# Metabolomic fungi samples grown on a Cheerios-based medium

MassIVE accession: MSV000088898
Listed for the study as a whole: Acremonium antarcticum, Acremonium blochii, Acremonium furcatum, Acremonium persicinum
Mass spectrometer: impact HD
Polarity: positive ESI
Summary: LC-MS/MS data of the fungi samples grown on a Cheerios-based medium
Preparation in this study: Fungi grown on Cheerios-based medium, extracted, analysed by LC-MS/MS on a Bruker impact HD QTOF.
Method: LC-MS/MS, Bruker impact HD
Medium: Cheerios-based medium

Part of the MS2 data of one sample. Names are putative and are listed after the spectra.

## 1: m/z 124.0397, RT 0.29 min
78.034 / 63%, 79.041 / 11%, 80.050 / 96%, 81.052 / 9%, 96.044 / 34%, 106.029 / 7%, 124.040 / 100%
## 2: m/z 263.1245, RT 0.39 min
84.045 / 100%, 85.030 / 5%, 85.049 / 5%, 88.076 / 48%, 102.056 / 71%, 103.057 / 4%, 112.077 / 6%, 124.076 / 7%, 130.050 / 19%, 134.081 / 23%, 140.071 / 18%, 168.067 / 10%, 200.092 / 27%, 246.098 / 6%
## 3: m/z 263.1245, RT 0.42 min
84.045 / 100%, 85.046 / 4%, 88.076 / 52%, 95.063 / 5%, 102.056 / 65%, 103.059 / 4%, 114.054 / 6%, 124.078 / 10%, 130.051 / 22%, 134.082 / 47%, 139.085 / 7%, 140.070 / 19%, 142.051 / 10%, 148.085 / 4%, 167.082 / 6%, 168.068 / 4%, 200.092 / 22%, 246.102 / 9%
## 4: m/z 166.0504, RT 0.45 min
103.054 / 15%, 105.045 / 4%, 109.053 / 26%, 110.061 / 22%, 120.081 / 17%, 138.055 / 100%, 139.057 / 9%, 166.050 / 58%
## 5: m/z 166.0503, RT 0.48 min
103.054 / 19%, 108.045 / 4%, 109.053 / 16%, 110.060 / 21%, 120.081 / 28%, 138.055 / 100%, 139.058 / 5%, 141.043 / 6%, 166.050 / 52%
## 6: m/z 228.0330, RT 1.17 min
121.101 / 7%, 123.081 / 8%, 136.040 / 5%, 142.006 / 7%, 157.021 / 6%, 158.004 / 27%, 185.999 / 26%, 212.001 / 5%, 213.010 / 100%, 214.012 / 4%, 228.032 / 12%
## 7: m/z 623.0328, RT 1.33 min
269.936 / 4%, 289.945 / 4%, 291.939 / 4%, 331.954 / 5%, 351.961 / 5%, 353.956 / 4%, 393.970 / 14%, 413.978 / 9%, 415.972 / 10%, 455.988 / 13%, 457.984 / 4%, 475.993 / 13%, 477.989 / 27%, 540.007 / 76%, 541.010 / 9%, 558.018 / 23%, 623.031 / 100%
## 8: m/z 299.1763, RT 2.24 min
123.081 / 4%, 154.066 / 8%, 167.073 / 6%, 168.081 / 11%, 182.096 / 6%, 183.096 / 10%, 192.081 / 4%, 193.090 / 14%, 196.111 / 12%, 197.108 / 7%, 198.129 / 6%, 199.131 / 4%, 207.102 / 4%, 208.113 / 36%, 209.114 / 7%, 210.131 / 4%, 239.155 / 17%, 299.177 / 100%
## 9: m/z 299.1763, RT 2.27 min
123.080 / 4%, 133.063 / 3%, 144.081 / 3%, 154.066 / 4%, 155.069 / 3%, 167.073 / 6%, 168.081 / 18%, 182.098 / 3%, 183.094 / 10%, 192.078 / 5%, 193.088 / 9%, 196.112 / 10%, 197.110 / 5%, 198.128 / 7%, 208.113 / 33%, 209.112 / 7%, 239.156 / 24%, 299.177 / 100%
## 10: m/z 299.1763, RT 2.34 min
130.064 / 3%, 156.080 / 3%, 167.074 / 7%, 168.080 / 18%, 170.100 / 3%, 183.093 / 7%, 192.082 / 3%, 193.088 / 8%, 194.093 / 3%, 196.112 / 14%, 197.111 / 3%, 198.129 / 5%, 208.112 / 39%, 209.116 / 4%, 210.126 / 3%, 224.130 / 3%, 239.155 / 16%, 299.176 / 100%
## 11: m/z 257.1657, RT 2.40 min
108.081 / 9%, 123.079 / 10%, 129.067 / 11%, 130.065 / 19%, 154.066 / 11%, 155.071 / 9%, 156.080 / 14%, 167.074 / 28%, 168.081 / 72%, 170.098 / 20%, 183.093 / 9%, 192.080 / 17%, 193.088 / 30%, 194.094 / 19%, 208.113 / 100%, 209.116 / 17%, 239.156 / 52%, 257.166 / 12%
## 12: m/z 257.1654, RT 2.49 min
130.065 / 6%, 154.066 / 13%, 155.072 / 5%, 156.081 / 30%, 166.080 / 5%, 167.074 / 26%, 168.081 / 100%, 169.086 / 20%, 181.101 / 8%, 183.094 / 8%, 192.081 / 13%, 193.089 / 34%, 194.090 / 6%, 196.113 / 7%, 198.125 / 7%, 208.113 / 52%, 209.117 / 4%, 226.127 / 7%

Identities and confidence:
1 (124.0397): Ion formula C6H6NO2+; adduct and structure open. Likely class: Pyridines and derivatives.
Peak formulas, by exact mass: 124.040: precursor; 106.029: C6H4NO+; 96.044: C5H6NO+; 80.050: C5H6N+; 79.041: C5H5N+•; 78.034: C5H4N+
2 (263.1245): C10H19N2O6+; most likely C10H18N2O6 as [M+H]+. No structure assigned. Likely class: Carboxylic acids and derivatives.
Peak formulas, by exact mass: 246.098: C10H16NO6+; 200.092: C9H14NO4+; 168.067: C8H10NO3+; 140.071: C7H10NO2+; 134.081: C5H12NO3+; 130.050: C5H8NO3+; 124.076: C7H10NO+; 112.077: C6H10NO+; 102.056: C4H8NO2+; 88.076: C4H10NO+; 84.045: C4H6NO+
Possible structures for C10H18N2O6 [M+H]+ (probability): COCCC(NC(=O)CCC(N)C(=O)O)C(=O)O (in silico), p=0.21; other, p=0.79
3 (263.1245): C10H19N2O6+; most likely C10H18N2O6 as [M+H]+. No structure assigned. Likely class: Carboxylic acids and derivatives.
Peak formulas, by exact mass: 200.092: C9H14NO4+; 167.082: C8H11N2O2+; 142.051: C6H8NO3+; 134.082: C5H12NO3+; 130.051: C5H8NO3+; 114.054: C5H8NO2+; 102.056: C4H8NO2+; 88.076: C4H10NO+; 84.045: C4H6NO+
Possible structures for C10H18N2O6 [M+H]+ (probability): COCCC(NC(=O)CCC(N)C(=O)O)C(=O)O (in silico), p=0.21; other, p=0.79
4 (166.0504): Ion formula C8H8NO3+; adduct and structure open.
Peak formulas, by exact mass: 166.050: precursor; 138.055: C7H8NO2+; 110.061: C6H8NO+; 109.053: C6H7NO+•
Possible structures for C8H7NO3 [M+H]+ (probability): 2-(1-methyl-6-oxo-3-pyridinyl)-2-oxoacetaldehyde, Cn1cc(C(=O)C=O)ccc1=O, p=0.21; 5-Pyridoxolactone, Cc1ncc2c(c1O)COC2=O, p=0.04; other, p=0.75
5 (166.0503): Ion formula C8H8NO3+; adduct and structure open.
Peak formulas, by exact mass: 166.050: precursor; 138.055: C7H8NO2+; 110.060: C6H8NO+; 109.053: C6H7NO+•; 108.045: C6H6NO+
6 (228.0330): Best formula C9H9NO4S as [M+H]+; not identified further.
Peak formulas, by exact mass: 228.032: precursor; 213.010: C8H7NO4S+•; 212.001: C8H6NO4S+; 185.999: C7H6O4S+•; 158.004: C6H6O3S+•; 136.040: C7H6NO2+
7 (623.0328): No confident match or formula.
8 (299.1763): Ion formula C18H23N2O2+; adduct and structure open. Likely class: Ergoline and derivatives.
Peak formulas, by exact mass: 299.177: precursor; 239.155: C16H19N2+; 208.113: C15H14N+; 198.129: C14H16N+; 197.108: C13H13N2+; 193.090: C14H11N+•; 168.081: C12H10N+; 167.073: C12H9N+•; 154.066: C11H8N+
9 (299.1763): Ion formula C18H23N2O2+; adduct and structure open. Likely class: Ergoline and derivatives.
Peak formulas, by exact mass: 299.177: precursor; 239.156: C16H19N2+; 208.113: C15H14N+; 198.128: C14H16N+; 193.088: C14H11N+•; 168.081: C12H10N+; 167.073: C12H9N+•; 154.066: C11H8N+; 144.081: C10H10N+
10 (299.1763): Ion formula C18H23N2O2+; adduct and structure open. Likely class: Ergoline and derivatives.
Peak formulas, by exact mass: 299.176: precursor; 239.155: C16H19N2+; 208.112: C15H14N+; 198.129: C14H16N+; 196.112: C14H14N+; 183.093: C12H11N2+; 167.074: C12H9N+•
11 (257.1657): C16H21N2O+; most likely C16H20N2O as [M+H]+. No structure assigned.
Peak formulas, by exact mass: 257.166: precursor; 239.156: C16H19N2+; 208.113: C15H14N+; 183.093: C12H11N2+; 170.098: C12H12N+; 168.081: C12H10N+; 167.074: C12H9N+•; 154.066: C11H8N+; 130.065: C9H8N+; 108.081: C7H10N+
Possible structures for C16H20N2O [M+H]+ (probability): Chanoclavine-I, CNC1Cc2c[nH]c3cccc(c23)C1C=C(C)CO, p=0.19; other, p=0.81
12 (257.1654): C16H21N2O+; most likely C16H20N2O as [M+H]+. No structure assigned.
Peak formulas, by exact mass: 208.113: C15H14N+; 196.113: C14H14N+; 193.089: C14H11N+•; 168.081: C12H10N+; 167.074: C12H9N+•; 156.081: C11H10N+; 154.066: C11H8N+; 130.065: C9H8N+
Possible structures for C16H20N2O [M+H]+ (probability): Chanoclavine-I, CNC1Cc2c[nH]c3cccc(c23)C1C=C(C)CO, p=0.20; other, p=0.80
